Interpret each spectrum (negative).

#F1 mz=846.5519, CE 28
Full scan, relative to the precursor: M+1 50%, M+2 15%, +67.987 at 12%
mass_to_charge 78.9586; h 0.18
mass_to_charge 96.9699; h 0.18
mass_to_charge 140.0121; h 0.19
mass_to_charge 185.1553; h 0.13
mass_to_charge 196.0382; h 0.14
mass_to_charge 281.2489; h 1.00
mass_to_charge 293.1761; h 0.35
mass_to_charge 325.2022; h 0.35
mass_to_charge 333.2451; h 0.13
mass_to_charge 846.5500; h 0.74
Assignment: No confident match or formula. RT = 441 s

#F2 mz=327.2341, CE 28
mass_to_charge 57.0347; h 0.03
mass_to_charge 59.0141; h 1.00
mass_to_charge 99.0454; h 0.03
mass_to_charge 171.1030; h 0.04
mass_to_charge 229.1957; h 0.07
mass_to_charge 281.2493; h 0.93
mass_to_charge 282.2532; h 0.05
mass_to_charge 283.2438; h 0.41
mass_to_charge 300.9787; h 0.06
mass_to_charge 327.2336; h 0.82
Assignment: Composition C22H31O2-; not identified further. Class: Fatty Acyls. Possibly formed in the source. RT = 442 s

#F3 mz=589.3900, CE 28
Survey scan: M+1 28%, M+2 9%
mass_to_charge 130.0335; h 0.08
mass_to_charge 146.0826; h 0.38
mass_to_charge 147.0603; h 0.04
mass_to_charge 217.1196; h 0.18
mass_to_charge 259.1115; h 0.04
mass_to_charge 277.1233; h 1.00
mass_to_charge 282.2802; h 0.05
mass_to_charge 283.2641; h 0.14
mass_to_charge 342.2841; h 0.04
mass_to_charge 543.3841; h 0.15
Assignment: Composition C30H57N2O7S-; not identified further. RT = 443 s

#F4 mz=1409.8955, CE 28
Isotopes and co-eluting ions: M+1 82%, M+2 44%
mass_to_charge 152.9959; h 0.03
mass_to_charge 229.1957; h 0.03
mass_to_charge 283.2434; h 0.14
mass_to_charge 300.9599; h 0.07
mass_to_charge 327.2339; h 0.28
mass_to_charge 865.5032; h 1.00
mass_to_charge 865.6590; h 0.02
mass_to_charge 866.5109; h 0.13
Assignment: Unknown. RT = 443 s

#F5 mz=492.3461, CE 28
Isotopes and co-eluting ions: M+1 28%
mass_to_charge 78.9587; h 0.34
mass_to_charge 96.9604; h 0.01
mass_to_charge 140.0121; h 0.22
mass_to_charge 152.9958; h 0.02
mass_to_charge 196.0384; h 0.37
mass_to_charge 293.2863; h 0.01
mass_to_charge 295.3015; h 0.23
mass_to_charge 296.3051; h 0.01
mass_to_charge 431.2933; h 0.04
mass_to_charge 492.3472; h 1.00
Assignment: Composition C25H51NO6P-; not identified further. RT = 444 s

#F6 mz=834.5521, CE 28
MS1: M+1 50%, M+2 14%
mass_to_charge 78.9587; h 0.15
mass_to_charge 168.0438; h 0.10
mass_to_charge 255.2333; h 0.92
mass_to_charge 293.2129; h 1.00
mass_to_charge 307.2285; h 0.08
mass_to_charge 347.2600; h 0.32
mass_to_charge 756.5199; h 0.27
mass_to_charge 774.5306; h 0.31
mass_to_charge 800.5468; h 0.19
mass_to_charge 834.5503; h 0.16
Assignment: [M+HCOO]- of PC 34:2;O2, C42H80NO10P. RT = 444 s

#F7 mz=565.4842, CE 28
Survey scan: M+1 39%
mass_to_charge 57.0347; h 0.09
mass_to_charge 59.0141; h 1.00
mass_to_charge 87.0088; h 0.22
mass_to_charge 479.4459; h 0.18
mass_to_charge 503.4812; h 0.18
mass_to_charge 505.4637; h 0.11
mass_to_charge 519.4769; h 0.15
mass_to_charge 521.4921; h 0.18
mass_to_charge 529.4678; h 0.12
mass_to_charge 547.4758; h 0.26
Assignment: Composition C35H65O5-; not identified further. RT = 446 s

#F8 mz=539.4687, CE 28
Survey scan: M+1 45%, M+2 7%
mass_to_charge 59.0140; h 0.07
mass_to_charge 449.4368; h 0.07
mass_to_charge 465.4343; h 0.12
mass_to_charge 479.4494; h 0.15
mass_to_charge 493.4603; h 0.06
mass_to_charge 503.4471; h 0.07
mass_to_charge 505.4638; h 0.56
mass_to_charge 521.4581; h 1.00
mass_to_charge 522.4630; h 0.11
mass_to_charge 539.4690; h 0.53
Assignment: Composition C33H63O5-; not identified further. RT = 447 s

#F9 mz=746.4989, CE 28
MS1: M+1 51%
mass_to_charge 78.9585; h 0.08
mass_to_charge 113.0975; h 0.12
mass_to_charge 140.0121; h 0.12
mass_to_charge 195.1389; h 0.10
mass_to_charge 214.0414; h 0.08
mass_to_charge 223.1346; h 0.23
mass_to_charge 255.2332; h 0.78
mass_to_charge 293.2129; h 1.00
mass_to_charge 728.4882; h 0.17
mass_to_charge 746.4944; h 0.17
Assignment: [M-H]- of PE 34:2;O2, C39H74NO10P. RT = 447 s

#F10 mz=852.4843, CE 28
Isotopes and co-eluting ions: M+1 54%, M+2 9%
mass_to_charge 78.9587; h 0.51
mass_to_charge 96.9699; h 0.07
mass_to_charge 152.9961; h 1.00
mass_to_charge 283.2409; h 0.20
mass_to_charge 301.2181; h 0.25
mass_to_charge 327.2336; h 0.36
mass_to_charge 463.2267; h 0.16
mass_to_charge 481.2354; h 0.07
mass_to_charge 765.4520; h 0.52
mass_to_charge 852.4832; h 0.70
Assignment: Fragments are those of a phosphatidylserine. Mass fits PS 20:5_22:6, C48H72NO10P, as [M-H]-. Double-bond positions are not determined. RT = 448 s

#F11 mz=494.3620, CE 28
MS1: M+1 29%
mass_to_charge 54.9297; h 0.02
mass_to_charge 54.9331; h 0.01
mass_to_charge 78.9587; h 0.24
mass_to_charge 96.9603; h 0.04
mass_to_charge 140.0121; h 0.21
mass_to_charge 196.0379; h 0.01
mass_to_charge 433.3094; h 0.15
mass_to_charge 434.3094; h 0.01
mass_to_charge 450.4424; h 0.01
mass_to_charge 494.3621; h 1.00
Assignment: Ion C25H53NO6P-, likely [M-H]- of C25H54NO6P; structure open. RT = 448 s

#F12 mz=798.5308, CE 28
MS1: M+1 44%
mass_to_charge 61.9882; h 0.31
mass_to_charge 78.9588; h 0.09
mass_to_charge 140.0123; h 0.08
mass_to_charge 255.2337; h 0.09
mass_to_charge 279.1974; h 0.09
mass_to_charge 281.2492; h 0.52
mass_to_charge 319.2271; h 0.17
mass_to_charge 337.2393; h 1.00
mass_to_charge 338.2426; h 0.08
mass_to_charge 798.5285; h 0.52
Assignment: Composition C43H77NO10P-; not identified further. RT = 449 s

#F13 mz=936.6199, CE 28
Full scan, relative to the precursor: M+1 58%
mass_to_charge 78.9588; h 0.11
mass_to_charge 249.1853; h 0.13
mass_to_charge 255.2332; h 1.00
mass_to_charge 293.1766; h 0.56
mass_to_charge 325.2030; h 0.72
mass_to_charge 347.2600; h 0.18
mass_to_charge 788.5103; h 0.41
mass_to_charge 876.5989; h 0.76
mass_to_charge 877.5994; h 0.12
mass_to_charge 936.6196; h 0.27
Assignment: Unknown. RT = 449 s

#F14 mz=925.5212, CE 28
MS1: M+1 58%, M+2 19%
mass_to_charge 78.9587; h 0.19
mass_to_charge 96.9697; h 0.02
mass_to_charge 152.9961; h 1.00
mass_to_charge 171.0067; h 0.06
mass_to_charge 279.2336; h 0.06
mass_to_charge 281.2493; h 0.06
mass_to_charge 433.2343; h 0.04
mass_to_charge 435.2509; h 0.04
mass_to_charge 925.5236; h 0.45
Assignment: Ion C45H83O15P2-, likely [M-H]- of C45H84O15P2; structure open. RT = 449 s.
Possible structures for C45H84O15P2 [M-H]- (probability): CCCCCC=CCC=CCCCCCCCC(=O)OCC(O)COP(=O)(O)OCC(O)COP(=O)(O)OCC(O)COC(=O)CCCCCCCCCC=CCCCCCC 30%; CCCCCC=CCC=CCCCCCCCCCC(=O)OCC(O)COP(=O)(O)OCC(O)COP(=O)(O)OCC(O)COC(=O)CCCCCCCC=CCCCCCC 5%; none of these 65%

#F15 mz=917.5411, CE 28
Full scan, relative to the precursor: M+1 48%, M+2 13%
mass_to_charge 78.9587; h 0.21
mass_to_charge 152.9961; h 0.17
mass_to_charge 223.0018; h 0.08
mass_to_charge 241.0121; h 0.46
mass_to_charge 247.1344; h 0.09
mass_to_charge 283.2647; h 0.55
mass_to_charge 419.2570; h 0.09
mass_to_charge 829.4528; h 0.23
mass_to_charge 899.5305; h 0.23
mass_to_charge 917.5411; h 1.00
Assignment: Ion C47H82O15P-, likely [M-H]- of C47H83O15P; structure open. RT = 450 s

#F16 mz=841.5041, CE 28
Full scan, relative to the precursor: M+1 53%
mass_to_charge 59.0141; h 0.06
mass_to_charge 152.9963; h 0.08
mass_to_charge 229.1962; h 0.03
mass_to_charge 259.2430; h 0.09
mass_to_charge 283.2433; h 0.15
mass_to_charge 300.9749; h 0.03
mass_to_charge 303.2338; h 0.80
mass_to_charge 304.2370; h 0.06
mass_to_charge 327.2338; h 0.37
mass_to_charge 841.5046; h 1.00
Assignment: Level 3: PG 20:4_22:6 | C48H75O10P | [M-H]-. Chain lengths come from the fragments; sn-positions and double-bond positions are open. RT = 451 s

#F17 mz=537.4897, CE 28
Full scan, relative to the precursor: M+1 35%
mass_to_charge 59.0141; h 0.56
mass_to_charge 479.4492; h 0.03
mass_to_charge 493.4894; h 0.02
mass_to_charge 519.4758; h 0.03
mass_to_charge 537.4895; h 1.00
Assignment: Ion formula probably C34H65O4-. RT = 451 s

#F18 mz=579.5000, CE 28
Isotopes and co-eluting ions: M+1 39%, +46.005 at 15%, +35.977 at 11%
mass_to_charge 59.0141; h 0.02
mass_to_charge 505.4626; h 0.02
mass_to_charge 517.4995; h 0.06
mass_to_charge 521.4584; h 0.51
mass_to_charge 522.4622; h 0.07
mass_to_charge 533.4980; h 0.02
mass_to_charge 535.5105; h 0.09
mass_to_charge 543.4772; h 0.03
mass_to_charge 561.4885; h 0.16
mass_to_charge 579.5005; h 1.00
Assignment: Ion C36H67O5-, likely [M-H]- of C36H68O5; structure open. RT = 452 s

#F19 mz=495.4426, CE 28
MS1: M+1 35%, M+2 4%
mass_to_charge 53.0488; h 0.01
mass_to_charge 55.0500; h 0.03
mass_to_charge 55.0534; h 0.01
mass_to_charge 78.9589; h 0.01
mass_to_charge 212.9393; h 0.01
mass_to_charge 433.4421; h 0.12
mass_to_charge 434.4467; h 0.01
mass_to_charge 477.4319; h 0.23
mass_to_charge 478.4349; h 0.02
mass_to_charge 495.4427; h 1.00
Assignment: Ion C31H59O4-, likely [M-H]- of C31H60O4; structure open. RT = 453 s

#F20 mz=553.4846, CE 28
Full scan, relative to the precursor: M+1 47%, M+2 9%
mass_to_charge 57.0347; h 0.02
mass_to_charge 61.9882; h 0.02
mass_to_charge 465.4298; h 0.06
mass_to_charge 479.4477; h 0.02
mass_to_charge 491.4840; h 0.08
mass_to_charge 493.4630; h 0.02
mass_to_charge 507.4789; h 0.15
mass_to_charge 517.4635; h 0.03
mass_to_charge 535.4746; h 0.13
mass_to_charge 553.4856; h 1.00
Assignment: Composition C34H65O5-; not identified further. RT = 453 s

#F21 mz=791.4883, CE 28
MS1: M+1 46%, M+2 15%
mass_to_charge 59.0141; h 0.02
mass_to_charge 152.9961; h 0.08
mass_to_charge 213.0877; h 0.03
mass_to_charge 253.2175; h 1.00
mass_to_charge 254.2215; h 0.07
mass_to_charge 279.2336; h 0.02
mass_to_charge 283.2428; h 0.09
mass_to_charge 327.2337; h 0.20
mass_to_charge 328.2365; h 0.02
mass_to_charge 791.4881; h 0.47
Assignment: Head-group and chain ions give phosphatidylglycerol (or its isomer BMP): PG 16:1_22:6, C44H73O10P, [M-H]-. RT = 453 s

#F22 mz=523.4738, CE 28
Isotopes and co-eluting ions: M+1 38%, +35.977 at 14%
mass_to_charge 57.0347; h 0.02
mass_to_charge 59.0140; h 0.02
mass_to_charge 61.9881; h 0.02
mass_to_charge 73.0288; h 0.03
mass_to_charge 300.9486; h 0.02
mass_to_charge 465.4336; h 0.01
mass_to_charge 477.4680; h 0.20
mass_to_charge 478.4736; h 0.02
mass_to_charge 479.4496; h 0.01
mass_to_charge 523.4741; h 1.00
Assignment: Composition C33H63O4-; not identified further. RT = 453 s

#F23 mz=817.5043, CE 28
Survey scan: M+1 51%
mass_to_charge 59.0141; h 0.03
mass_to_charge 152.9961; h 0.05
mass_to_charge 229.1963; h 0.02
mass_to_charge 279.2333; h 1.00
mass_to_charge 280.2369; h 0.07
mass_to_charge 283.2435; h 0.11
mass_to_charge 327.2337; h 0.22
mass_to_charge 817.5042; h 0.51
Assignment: Lipid: PG 18:2_22:6 (C46H75O10P, [M-H]-). RT = 453 s

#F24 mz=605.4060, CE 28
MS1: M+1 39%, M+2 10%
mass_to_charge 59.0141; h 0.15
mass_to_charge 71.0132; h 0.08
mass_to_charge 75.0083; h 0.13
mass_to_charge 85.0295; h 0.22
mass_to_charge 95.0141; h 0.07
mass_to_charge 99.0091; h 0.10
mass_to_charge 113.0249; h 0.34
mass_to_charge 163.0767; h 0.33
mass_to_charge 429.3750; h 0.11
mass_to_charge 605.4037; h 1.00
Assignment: Ion C35H57O8-, likely [M-H]- of C35H58O8; structure open. RT = 454 s.
Possible structures for C35H58O8 [M-H]- (probability): Cc1c(C)c2c(c(C)c1OC1OC(C(=O)O)C(O)C(O)C1O)CCC(C)(CCCC(C)CCCC(C)CCCC(C)C)O2 (in silico) 19%; none of these 81%

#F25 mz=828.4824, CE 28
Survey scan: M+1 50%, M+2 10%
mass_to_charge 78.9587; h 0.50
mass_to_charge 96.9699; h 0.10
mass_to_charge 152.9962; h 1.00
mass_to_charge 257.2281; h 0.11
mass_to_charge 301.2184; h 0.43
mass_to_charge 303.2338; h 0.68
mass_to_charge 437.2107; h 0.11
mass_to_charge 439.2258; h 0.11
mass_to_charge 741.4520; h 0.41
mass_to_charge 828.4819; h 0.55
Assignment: PS 20:4_20:5, C46H72NO10P, [M-H]-; phosphatidylserine by its class-specific fragments. RT = 455 s

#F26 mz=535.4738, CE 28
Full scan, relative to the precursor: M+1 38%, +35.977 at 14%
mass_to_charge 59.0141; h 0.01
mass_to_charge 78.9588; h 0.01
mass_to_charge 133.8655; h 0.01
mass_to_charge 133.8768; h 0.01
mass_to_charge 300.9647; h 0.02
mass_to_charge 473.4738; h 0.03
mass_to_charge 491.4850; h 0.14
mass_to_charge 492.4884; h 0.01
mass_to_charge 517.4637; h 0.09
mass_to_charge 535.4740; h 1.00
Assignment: Composition C34H63O4-; not identified further. RT = 455 s

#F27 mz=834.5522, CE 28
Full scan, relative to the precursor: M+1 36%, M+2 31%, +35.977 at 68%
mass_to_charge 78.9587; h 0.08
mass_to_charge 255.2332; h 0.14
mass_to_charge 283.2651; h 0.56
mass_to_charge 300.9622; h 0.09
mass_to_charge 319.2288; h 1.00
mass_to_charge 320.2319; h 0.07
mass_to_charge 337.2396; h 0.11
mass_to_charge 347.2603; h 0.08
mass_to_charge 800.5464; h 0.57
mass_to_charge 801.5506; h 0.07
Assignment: Unknown. RT = 456 s

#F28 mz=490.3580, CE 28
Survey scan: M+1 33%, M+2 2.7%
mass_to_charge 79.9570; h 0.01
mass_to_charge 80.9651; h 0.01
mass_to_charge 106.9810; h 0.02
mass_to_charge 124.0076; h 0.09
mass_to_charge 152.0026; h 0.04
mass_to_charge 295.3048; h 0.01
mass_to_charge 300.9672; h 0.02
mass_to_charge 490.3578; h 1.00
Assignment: Ion C26H52NO5S-, likely [M-H]- of C26H53NO5S; structure open. Class: Fatty Acyls. RT = 456 s.
Possible structures for C26H53NO5S [M-H]- (probability): CCCCCCCCCCCCCCCCCCCCCCC(O)C(=O)NCCS(=O)(=O)O (in silico) 17%; none of these 83%

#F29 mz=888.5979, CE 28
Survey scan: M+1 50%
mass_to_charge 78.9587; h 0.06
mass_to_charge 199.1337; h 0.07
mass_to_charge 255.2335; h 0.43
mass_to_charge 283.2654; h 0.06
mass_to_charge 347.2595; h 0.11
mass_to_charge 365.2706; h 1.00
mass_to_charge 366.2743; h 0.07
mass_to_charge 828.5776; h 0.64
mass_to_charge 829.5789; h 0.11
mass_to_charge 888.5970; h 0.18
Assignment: [M+HCOO]- of PC 38:3;O2, C46H86NO10P. RT = 457 s

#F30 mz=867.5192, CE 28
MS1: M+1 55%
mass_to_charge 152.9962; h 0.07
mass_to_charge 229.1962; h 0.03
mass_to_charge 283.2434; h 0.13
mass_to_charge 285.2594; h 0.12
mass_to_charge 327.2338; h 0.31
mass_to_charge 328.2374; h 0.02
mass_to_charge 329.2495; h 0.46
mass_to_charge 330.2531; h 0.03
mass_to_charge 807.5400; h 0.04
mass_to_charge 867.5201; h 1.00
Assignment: Lipid: PG 22:5_22:6 (C50H77O10P, [M-H]-). RT = 458 s

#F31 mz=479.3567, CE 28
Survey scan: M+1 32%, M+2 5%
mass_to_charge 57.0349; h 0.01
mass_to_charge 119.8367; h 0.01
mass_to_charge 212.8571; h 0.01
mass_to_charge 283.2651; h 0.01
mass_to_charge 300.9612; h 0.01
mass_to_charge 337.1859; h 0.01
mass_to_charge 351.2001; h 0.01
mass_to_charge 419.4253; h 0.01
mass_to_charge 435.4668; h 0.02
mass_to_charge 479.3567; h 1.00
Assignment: Unassigned. RT = 458 s

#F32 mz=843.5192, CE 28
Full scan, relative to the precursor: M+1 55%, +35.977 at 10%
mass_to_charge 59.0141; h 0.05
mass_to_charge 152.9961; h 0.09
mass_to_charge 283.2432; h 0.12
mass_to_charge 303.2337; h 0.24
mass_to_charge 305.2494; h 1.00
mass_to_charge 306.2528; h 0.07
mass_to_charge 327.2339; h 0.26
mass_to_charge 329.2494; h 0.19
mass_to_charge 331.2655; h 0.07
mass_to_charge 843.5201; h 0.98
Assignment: Fragments are those of a phosphatidylglycerol (or its isomer BMP). Mass fits PG 42:9, C48H77O10P, as [M-H]-. RT = 459 s

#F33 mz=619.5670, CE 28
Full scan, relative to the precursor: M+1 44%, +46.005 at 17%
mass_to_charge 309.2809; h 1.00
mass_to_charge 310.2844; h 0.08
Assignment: Composition C40H75O4-; not identified further. RT = 460 s

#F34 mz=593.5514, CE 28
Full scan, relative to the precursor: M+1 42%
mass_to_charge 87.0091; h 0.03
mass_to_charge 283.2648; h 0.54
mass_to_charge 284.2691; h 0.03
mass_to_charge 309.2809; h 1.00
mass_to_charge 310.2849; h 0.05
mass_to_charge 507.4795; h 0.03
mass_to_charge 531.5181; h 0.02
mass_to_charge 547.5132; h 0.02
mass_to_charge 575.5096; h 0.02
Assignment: Composition C38H73O4-; not identified further. RT = 460 s

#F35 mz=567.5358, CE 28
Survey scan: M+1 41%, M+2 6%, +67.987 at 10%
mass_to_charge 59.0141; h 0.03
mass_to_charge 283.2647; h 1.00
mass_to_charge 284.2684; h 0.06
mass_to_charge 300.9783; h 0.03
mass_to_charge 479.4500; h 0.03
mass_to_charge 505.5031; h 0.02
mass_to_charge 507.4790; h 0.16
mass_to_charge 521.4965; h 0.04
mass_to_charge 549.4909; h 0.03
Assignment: Composition C36H71O4-; not identified further. RT = 460 s

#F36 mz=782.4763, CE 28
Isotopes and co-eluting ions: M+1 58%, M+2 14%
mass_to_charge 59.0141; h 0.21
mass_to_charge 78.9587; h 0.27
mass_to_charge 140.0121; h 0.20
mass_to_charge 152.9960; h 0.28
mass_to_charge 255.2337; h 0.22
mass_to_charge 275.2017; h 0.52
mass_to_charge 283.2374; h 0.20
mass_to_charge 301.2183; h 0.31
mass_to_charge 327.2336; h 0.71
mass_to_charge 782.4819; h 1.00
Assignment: phosphatidylethanolamine; PE 40:10; C45H70NO8P; [M-H]-. Only the total of carbons and double bonds is known. RT = 460 s

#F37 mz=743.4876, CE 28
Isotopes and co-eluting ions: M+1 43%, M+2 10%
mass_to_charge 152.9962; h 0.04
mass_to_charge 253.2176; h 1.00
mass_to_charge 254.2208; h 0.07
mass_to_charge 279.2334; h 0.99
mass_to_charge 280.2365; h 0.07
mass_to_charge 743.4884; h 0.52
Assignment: Head-group and chain ions give phosphatidylglycerol (or its isomer BMP): PG 16:1_18:2, C40H73O10P, [M-H]-. RT = 461 s

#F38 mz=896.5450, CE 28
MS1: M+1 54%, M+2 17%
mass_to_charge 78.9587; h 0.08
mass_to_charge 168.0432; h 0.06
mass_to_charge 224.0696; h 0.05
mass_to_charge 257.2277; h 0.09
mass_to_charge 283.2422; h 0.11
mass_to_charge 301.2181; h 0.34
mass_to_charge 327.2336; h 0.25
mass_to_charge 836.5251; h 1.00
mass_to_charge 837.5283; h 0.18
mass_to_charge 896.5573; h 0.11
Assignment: Lipid: PC 20:5_22:6 (C50H78NO8P, [M+HCOO]-). Double-bond positions are not determined. RT = 461 s

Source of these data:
Species: Mus musculus
MS platform: Thermo Q Exactive HF hybrid Orbitrap
Study design: Lipidomics of liver from wild-type and Cyp2c44 knockout mice on standard chow, testing whether loss of the epoxygenase changes hepatic lipid and fatty acid levels. Liver homogenates were analysed in positive and negative ionisation modes.
Material: liver
Medium: standard chow diet
Project: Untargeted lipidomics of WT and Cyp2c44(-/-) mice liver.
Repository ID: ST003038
